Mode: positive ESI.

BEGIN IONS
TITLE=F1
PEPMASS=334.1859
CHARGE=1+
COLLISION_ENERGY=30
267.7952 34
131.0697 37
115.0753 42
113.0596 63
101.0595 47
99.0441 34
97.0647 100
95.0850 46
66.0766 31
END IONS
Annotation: The ion is C15H28NO7+. (p = 0.97). tR 7.7 min.
Peak formulas, by exact mass: m/z 95.0850 C7H11+; m/z 97.0647 C6H9O+; m/z 99.0441 C5H7O2+; m/z 101.0595 C5H9O2+; m/z 113.0596 C6H9O2+; m/z 115.0753 C6H11O2+; m/z 131.0697 C6H11O3+

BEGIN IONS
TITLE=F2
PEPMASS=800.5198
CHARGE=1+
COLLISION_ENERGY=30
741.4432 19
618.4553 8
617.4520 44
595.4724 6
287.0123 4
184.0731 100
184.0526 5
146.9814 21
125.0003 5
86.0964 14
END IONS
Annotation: The ion is C44H76NNaO8P+. (p = 0.98). tR 7.7 min.
Peak formulas, by exact mass: m/z 86.0964 C5H12N+; m/z 146.9814 C2H5NaO4P+; m/z 595.4724 C39H63O4+; m/z 741.4432 C41H67NaO8P+

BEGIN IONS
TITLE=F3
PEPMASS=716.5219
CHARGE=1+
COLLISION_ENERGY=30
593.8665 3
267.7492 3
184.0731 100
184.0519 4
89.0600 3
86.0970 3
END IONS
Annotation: The ion is C39H75NO8P+. Class: Glycerophospholipids. (p = 0.97). tR 7.7 min.
Peak formulas, by exact mass: m/z 184.0731 C5H15NO4P+

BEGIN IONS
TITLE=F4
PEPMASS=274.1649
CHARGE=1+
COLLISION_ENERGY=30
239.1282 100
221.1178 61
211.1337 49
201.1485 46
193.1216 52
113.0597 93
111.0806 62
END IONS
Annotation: C13H24NO5+; most likely C13H20O5 as [M+NH4]+. No structure assigned. (p = 0.97). tR 7.7 min.
Peak formulas, by exact mass: m/z 111.0806 C7H11O+; m/z 113.0597 C6H9O2+; m/z 193.1216 C12H17O2+; m/z 201.1485 C11H21O3+; m/z 221.1178 C13H17O3+; m/z 239.1282 C13H19O4+

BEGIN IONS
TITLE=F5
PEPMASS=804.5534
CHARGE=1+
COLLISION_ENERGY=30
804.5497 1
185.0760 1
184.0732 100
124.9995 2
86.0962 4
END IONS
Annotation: Lipid PC 38:7 (C46H78NO8P, [M+H]+); chains and positions are not fixed. (p = 1.00). tR 7.7 min.
Peak formulas, by exact mass: m/z 184.0732 C5H15NO4P+; m/z 804.5497 C46H79NO8P+ precursor

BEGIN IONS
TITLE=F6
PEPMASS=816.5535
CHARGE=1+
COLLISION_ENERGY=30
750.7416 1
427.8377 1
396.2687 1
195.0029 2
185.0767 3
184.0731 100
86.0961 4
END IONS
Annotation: The ion is C47H79NO8P+. Class: Glycerophospholipids. (p = 0.92). tR 7.7 min.
Peak formulas, by exact mass: m/z 184.0731 C5H15NO4P+

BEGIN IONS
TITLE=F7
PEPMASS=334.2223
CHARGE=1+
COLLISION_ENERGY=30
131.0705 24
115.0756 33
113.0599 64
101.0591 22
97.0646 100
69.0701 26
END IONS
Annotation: The ion is C16H32NO6+. (p = 0.95). tR 7.8 min.
Peak formulas, by exact mass: m/z 69.0701 C5H9+; m/z 97.0646 C6H9O+; m/z 101.0591 C5H9O2+; m/z 113.0599 C6H9O2+; m/z 115.0756 C6H11O2+; m/z 131.0705 C6H11O3+

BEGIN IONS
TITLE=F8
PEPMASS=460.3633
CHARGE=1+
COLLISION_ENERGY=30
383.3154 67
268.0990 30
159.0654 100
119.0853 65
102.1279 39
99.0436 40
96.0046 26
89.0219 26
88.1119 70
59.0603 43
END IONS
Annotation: The ion is C25H50NO6+. (p = 0.97). tR 7.8 min.
Peak formulas, by exact mass: m/z 99.0436 C5H7O2+; m/z 119.0853 C9H11+; m/z 159.0654 C7H11O4+; m/z 383.3154 C23H43O4+

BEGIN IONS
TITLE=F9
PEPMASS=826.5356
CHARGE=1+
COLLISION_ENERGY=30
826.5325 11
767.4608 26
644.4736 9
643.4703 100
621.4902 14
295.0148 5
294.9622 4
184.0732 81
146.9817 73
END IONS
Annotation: C46H78NNaO8P+; most likely C46H78NO8P as [M+Na]+. No structure assigned. Class: Glycerophospholipids. (p = 0.99). tR 7.8 min.
Peak formulas, by exact mass: m/z 146.9817 C2H5NaO4P+; m/z 621.4902 C44H63NO+•; m/z 767.4608 C43H69NaO8P+; m/z 826.5325 C46H78NNaO8P+ precursor

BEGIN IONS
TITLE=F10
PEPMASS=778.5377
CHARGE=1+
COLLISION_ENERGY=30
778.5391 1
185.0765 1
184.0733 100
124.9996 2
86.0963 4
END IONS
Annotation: C44H77NO8P+; most likely C44H76NO8P as [M+H]+. No structure assigned. Class: Glycerophospholipids. (p = 0.97). tR 7.8 min.
Peak formulas, by exact mass: m/z 184.0733 C5H15NO4P+; m/z 778.5391 C44H77NO8P+ precursor

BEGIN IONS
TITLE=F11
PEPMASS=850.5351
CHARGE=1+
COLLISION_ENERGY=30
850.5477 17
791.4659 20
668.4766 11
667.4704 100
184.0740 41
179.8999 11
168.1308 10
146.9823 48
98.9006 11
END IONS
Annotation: Lipid PC 40:9 (C48H78NO8P, [M+Na]+); chains and positions are not fixed. Another ion of the same compound would help confirm this. (p = 0.92). tR 7.8 min.
Peak formulas, by exact mass: m/z 146.9823 C2H5NaO4P+; m/z 184.0740 C5H15NO4P+

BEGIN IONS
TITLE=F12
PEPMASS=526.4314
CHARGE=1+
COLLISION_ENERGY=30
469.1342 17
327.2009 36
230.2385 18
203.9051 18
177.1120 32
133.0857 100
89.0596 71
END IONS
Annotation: C27H60NO8+; most likely C27H56O8 as [M+NH4]+. No structure assigned. Class: Organooxygen compounds. (p = 0.96). tR 7.8 min.
Peak formulas, by exact mass: m/z 327.2009 C14H31O8+
Chance of each structure for C27H56O8 [M+NH4]+: CCCCCCCCCCCCCOCCOCCOCCOCCOCCOCCOCCO: 19%; CCCCCCCCCCCC(C)OCCOCCOCCOCCOCCOCCOCCO (in silico): 10%; other: 71%

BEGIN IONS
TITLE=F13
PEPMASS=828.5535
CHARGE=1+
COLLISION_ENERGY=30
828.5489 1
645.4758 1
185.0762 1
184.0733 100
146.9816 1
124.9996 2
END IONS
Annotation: [M+H]+ of PC 40:9, C48H78NO8P (rule-based lipid annotation). tR 7.8 min.
Peak formulas, by exact mass: m/z 184.0733 C5H15NO4P+; m/z 828.5489 C48H79NO8P+ precursor

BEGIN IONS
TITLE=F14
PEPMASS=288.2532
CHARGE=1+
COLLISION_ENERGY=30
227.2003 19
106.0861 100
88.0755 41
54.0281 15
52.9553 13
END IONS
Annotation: Lauryl diethanolamide, CCCCCCCCCCCC(=O)N(CCO)CCO or a close isomer (C16H33NO3, [M+H]+). Class: Fatty Acyls. (p = 0.98). tR 7.8 min.
Peak formulas, by exact mass: m/z 88.0755 C4H10NO+; m/z 106.0861 C4H12NO2+; m/z 227.2003 C14H27O2+
Chance of each structure for C16H33NO3 [M+H]+: Lauryl diethanolamide, CCCCCCCCCCCC(=O)N(CCO)CCO: 16%; other: 84%

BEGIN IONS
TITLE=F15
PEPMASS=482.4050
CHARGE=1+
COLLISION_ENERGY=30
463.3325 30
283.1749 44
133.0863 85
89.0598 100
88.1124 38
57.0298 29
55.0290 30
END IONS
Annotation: The ion is C25H56NO7+. Class: Organooxygen compounds. (p = 0.98). tR 7.8 min.
Peak formulas, by exact mass: m/z 283.1749 C12H27O7+

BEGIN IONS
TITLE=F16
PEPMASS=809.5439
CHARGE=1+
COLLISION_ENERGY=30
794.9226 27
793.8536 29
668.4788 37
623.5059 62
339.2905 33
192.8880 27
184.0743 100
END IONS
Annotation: No confident match or formula. tR 7.8 min.

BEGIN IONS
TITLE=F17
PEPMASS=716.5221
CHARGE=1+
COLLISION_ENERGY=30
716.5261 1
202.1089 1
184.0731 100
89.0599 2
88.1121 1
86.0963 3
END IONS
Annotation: The ion is C39H75NO8P+. Class: Glycerophospholipids. (p = 0.97). tR 7.8 min.
Peak formulas, by exact mass: m/z 184.0731 C5H15NO4P+; m/z 716.5261 C39H75NO8P+ precursor

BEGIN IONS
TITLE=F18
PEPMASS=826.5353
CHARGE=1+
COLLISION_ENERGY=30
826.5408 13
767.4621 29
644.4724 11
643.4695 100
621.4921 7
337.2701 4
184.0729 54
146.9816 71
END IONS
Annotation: C46H78NNaO8P+; most likely C46H78NO8P as [M+Na]+. No structure assigned. Class: Glycerophospholipids. (p = 0.99). tR 7.9 min.
Peak formulas, by exact mass: m/z 146.9816 C2H5NaO4P+; m/z 767.4621 C43H69NaO8P+; m/z 826.5408 C46H78NNaO8P+ precursor

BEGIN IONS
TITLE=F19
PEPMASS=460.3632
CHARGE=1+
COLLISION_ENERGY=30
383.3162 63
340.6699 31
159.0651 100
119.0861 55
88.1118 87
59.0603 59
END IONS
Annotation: The ion is C25H50NO6+. Class: Glycerolipids. (p = 0.97). tR 7.9 min.
Peak formulas, by exact mass: m/z 119.0861 C9H11+; m/z 159.0651 C7H11O4+

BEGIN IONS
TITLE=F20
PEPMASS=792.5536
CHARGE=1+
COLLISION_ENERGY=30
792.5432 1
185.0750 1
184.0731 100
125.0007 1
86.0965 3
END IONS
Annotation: Tentative composition C45H79NO8P+. tR 7.9 min.
Peak formulas, by exact mass: m/z 184.0731 C5H15NO4P+; m/z 792.5432 C45H79NO8P+ precursor

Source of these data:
Source: Caenorhabditis elegans
MS platform: Thermo Orbitrap ID-X Tribrid
Genotype: osm-8(dr170) mutant
Time: day 1 adult
Method: positive mode lipidomics, C18
Medium: NGM plates with OP50, 51 mM NaCl
Material: whole worms (day 1 adults)
This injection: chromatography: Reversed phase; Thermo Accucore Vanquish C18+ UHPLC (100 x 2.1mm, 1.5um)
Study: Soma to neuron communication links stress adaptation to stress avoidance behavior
